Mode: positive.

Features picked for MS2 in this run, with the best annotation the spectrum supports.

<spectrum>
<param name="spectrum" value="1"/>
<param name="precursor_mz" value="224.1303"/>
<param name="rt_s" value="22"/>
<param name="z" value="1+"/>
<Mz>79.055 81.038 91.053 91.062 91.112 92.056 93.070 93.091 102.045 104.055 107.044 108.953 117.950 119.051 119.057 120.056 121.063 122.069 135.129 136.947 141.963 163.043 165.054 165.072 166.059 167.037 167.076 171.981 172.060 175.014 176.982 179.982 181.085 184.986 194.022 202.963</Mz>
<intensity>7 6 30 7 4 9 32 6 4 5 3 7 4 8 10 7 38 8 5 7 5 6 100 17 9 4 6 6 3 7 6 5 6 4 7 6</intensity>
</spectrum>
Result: Composition C12H18NO3+; not identified further.
Assigned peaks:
181.085: C10H13O3+ (loss of C2H5N)
165.054: C9H9O3+ (loss of C3H9N)
121.063: C8H9O+
119.051: C8H7O+
93.070: C7H9+
91.053: C7H7+
79.055: C6H7+

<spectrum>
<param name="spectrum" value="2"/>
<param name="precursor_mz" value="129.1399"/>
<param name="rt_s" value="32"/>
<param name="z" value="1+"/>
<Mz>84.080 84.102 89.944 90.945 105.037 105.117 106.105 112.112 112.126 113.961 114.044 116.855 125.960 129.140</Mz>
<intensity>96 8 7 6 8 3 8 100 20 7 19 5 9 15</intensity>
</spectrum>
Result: Likely formula C7H16N2 ([M+H]+, ion C7H17N2+).
Assigned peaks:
129.140: precursor
112.112: C7H14N+ (loss of NH3)
84.080: C5H10N+ (loss of C2H7N)
Structure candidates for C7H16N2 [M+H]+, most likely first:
(1-ethylpyrrolidin-2-yl)methanamine, CCN1CCCC1CN 0.13
1-Methylpyrrolidine-2-ethylamine, CN1CCCC1CCN 0.12
1-N,1-N,2-trimethylcyclobutane-1,3-diamine, CC1C(N)CC1N(C)C 0.05
not listed 0.70

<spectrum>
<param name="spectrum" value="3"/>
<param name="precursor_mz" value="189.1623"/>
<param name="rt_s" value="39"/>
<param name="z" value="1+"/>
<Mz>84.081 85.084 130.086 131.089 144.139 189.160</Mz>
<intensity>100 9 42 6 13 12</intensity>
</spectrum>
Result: Composition C9H21N2O2+; not identified further. Likely class: Carboxylic acids and derivatives.
Assigned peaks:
189.160: precursor
144.139: C8H18NO+ (loss of CH3NO)
130.086: C6H12NO2+ (loss of C3H9N)
84.081: C5H10N+
